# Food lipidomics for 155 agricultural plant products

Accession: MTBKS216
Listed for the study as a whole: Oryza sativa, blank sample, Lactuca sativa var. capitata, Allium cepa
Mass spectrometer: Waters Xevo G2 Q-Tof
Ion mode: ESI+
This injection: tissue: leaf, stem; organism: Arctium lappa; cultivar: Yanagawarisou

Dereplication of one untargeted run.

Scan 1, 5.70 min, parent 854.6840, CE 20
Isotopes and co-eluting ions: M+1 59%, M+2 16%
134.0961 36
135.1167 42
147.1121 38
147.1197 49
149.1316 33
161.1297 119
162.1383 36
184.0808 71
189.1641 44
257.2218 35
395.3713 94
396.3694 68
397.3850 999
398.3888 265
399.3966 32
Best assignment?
Main product ions: 397.3850 C29H49+, 395.3713 C29H47+, 189.1641 C14H21+. [M+NH4]+ of C53H88O7. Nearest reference: *OCC1OC(OC2CCC3(C)C(=CCC4C3CCC3(C)C(C(C)CCC(CC)C(C)C)CCC43)C2)C(O)C(O)C1O with * = one 18:3 acyl chain; the fit is partial.

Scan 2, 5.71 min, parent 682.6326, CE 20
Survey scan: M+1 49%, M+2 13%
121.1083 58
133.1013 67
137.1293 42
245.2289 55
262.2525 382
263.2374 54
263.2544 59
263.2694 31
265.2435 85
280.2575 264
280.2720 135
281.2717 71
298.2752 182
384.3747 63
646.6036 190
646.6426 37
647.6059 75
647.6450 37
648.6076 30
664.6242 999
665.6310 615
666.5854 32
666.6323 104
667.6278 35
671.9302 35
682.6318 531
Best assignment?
Peaks explained: 664.6242 C42H82NO4+, 298.2752 C18H36NO2+, 262.2525 C18H32N+. C42H84NO5+; most likely C42H83NO5 as [M+H]+. No structure assigned. Class: Sphingolipids. Estimated probability 0.96.

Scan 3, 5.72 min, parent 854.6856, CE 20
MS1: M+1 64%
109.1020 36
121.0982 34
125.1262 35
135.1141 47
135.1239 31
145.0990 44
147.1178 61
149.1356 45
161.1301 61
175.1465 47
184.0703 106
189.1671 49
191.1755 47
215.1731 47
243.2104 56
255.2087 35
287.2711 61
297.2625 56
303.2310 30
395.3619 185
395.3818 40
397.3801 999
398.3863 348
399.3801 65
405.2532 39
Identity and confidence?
Assigned ions: 399.3801 C25H51O3+, 397.3801 C29H49+, 287.2711 C21H35+, 243.2104 C18H27+, 175.1465 C13H19+, 147.1178 C11H15+. C53H92NO7+; most likely C53H88O7 as [M+NH4]+. No structure assigned. Class: Steroids and steroid derivatives. Estimated probability 0.90.
Chance of each structure for C53H88O7 [M+NH4]+: CCCCCC=CCC=CCC=CCCCCC(=O)OCC1OC(OC2CCC3(C)C(=CCC4C3CCC3(C)C(C(C)CCC(CC)C(C)C)CCC43)C2)C(O)C(O)C1O (in silico): 15% | something else: 85%

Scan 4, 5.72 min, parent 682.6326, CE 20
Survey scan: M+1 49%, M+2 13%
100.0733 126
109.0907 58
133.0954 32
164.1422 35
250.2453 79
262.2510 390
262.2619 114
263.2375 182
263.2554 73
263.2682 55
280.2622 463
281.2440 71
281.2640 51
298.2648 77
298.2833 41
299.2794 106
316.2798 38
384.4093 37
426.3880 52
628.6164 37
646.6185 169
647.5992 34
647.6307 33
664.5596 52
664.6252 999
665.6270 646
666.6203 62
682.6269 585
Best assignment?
Assigned ions: 664.6252 C42H82NO4+, 280.2622 C18H34NO+, 263.2375 C18H31O+, 262.2510 C18H32N+. C42H84NO5+; most likely C42H83NO5 as [M+H]+. No structure assigned. Class: Sphingolipids. Estimated probability 0.92.

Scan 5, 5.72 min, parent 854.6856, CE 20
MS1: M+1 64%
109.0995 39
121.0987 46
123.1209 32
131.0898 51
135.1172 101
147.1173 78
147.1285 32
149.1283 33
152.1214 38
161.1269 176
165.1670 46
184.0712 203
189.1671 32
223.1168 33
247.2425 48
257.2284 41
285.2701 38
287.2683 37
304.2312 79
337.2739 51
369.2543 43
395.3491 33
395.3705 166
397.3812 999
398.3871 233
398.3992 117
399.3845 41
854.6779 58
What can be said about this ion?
Fragments: 398.3992 C25H52NO2+, 397.3812 C29H49+, 395.3705 C29H47+, 337.2739 C21H37O3+, 147.1173 C11H15+, 135.1172 C10H15+. C53H92NO7+; most likely C53H88O7 as [M+NH4]+. No structure assigned. Class: Steroids and steroid derivatives. Estimated probability 0.95.
Chance of each structure for C53H88O7 [M+NH4]+: CCCCCC=CCC=CCC=CCCCCC(=O)OCC1OC(OC2CCC3(C)C(=CCC4C3CCC3(C)C(C(C)CCC(CC)C(C)C)CCC43)C2)C(O)C(O)C1O (in silico): 20% | CCCCCCC=CCC=CCCCCCCCC(=O)OCC1OC(OC2CCC3(C)C(=CCC4C3CCC3(C)C(C(C)C=CC(C)C(C)C)CCC43)C2)C(O)C(O)C1O: 4% | something else: 76%

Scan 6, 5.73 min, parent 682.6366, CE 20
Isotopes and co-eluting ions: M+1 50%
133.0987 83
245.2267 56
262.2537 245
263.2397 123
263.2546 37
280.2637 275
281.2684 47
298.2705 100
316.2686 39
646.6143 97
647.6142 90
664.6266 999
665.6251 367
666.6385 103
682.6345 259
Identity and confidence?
Main product ions: 664.6266 C42H82NO4+, 646.6143 C42H80NO3+, 280.2637 C18H34NO+, 263.2397 C18H31O+, 262.2537 C18H32N+, 245.2267 C18H29+. C42H84NO5+; most likely C42H83NO5 as [M+H]+. No structure assigned. Class: Sphingolipids. Estimated probability 0.97.

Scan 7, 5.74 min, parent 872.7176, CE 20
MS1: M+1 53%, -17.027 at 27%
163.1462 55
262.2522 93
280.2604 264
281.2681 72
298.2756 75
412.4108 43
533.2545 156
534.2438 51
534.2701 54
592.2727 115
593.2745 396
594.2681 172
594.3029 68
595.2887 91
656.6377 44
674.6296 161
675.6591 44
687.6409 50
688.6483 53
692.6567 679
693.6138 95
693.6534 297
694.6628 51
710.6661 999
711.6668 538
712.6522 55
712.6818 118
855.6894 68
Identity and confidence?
C50H98NO10+; most likely C50H97NO10 as [M+H]+. No structure assigned. Estimated probability 0.94.

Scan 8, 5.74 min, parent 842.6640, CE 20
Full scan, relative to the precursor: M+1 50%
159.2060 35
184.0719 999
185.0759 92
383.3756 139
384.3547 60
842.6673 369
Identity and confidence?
Fragments are those of a phosphatidylcholine. Mass fits PC 40:2, C48H92NO8P, as [M+H]+.

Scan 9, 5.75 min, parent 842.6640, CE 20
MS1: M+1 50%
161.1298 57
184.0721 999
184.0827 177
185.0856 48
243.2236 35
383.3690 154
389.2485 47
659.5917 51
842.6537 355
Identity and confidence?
Fragments: 383.3690 C28H47+, 184.0721 C5H15NO4P+. Lipid: PC 40:2 (C48H92NO8P, [M+H]+).

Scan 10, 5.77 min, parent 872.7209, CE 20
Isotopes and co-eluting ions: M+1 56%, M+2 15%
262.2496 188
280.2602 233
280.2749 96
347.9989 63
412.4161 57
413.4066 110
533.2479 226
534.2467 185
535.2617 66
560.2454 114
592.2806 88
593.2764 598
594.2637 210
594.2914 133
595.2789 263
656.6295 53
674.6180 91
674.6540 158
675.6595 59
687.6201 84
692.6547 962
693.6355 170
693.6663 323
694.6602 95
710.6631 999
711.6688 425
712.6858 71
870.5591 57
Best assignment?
Fragment formulas: 710.6631 C44H88NO5+, 693.6355 C44H85O5+, 692.6547 C44H86NO4+, 674.6540 C48H84N+. C50H98NO10+; most likely C50H97NO10 as [M+H]+. No structure assigned. Class: Sphingolipids. Estimated probability 0.91.

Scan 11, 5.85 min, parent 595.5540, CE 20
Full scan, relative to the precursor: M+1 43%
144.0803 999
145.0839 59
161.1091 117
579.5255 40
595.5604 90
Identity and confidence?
Fragments: 161.1091 C10H13N2+, 144.0803 C10H10N+. C40H71N2O+; most likely C40H70N2O as [M+H]+. No structure assigned. Class: Indoles and derivatives. Estimated probability 0.99.
Chance of each structure for C40H70N2O [M+H]+: CCCCCCCCCCCCCCCCCCCCCCCCCCCCCC(=O)NCCc1c[nH]c2ccccc12 (in silico): 15% | something else: 85%

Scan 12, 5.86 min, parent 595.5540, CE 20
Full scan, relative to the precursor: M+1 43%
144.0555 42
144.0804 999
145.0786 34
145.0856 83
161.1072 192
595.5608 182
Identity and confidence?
Fragment formulas: 161.1072 C10H13N2+, 144.0804 C10H10N+. Ion formula C40H71N2O+; adduct and structure open. Class: Indoles and derivatives. Estimated probability 0.99.

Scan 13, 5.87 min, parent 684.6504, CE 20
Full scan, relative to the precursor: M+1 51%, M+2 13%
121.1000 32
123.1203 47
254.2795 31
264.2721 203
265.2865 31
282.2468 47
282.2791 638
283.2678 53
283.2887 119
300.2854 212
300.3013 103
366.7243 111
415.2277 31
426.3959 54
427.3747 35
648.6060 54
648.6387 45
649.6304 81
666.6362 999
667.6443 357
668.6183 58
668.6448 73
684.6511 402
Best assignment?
Ion formula C42H86NO5+; adduct and structure open. Class: Sphingolipids. Estimated probability 1.00.

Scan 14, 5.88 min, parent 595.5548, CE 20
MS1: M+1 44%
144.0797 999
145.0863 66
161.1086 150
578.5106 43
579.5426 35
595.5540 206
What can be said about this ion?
Peaks explained: 161.1086 C10H13N2+, 144.0797 C10H10N+. C40H71N2O+; most likely C40H70N2O as [M+H]+. No structure assigned. Class: Indoles and derivatives. Estimated probability 0.99.
Chance of each structure for C40H70N2O [M+H]+: CCCCCCCCCCCCCCCCCCCCCCCCCCCCCC(=O)NCCc1c[nH]c2ccccc12 (in silico): 15% | something else: 85%

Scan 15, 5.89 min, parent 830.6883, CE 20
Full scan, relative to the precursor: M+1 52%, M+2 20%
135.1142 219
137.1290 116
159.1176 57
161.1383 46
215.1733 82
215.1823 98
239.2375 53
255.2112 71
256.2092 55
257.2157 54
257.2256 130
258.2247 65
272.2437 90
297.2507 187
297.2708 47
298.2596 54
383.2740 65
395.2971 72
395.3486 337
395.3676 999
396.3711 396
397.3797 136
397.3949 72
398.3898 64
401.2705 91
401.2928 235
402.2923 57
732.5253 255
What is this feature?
Fragment formulas: 397.3797 C29H49+, 395.3676 C29H47+, 395.3486 C25H47O3+. Ion formula C51H92NO7+; adduct and structure open. Class: Steroids and steroid derivatives. Estimated probability 0.96.

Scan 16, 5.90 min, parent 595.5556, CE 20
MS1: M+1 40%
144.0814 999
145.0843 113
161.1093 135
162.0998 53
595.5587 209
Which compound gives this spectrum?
Unknown.

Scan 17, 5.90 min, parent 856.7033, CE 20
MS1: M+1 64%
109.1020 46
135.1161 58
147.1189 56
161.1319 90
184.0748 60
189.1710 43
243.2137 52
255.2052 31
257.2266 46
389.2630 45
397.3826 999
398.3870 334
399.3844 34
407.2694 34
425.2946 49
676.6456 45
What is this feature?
Assigned ions: 407.2694 C31H35+, 397.3826 C29H49+, 184.0748 C12H10NO+, 161.1319 C12H17+, 135.1161 C10H15+, 109.1020 C8H13+. Tentative: *OCC1OC(OC2CCC3(C)C(=CCC4C3CCC3(C)C(C(C)CCC(CC)C(C)C)CCC43)C2)C(O)C(O)C1O with * = one 18:2 acyl chain (C53H90O7, [M+NH4]+).

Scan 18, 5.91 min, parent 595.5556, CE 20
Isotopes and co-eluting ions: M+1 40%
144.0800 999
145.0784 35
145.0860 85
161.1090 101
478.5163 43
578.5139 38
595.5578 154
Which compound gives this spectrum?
Fragment formulas: 161.1090 C10H13N2+, 144.0800 C10H10N+. C40H71N2O+; most likely C40H70N2O as [M+H]+. No structure assigned. Class: Indoles and derivatives. Estimated probability 0.98.
Chance of each structure for C40H70N2O [M+H]+: CCCCCCCCCCCCCCCCCCCCCCCCCCCCCC(=O)NCCc1c[nH]c2ccccc12 (in silico): 15% | something else: 85%

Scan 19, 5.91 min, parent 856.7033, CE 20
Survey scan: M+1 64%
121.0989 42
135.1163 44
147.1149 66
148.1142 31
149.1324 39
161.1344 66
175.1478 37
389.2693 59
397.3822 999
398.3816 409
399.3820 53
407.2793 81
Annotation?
Main product ions: 407.2793 C24H39O5+, 398.3816 C28H48N+, 397.3822 C29H49+, 389.2693 C24H37O4+, 135.1163 C10H15+. Ion formula C53H94NO7+; adduct and structure open. Class: Steroids and steroid derivatives. Estimated probability 0.97.

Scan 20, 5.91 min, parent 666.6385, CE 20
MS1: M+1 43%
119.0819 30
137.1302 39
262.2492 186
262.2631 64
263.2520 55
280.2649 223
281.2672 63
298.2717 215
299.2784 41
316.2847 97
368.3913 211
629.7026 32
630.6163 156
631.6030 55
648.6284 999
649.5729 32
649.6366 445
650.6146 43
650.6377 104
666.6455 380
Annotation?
Main product ions: 648.6284 C42H82NO3+, 368.3913 C24H50NO+, 298.2717 C18H36NO2+, 280.2649 C18H34NO+. Ion formula C42H84NO4+; adduct and structure open. Estimated probability 1.00.

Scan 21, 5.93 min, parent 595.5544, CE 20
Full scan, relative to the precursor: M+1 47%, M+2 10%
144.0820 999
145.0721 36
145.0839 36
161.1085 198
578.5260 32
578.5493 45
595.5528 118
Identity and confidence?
Fragments: 161.1085 C10H13N2+, 144.0820 C10H10N+. C40H71N2O+; most likely C40H70N2O as [M+H]+. No structure assigned. Class: Indoles and derivatives. Estimated probability 0.97.
Chance of each structure for C40H70N2O [M+H]+: CCCCCCCCCCCCCCCCCCCCCCCCCCCCCC(=O)NCCc1c[nH]c2ccccc12 (in silico): 15% | something else: 85%

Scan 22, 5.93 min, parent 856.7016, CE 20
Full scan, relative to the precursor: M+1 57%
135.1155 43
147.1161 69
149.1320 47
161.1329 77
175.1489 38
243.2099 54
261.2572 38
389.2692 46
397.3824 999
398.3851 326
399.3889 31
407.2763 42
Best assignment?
Fragment formulas: 397.3824 C29H49+, 389.2692 C24H37O4+, 243.2099 C18H27+, 161.1329 C12H17+, 149.1320 C11H17+, 147.1161 C11H15+. C53H90O7, seen as [M+NH4]+: *OCC1OC(OC2CCC3(C)C(=CCC4C3CCC3(C)C(C(C)CCC(CC)C(C)C)CCC43)C2)C(O)C(O)C1O with * = one 18:2 acyl chain.
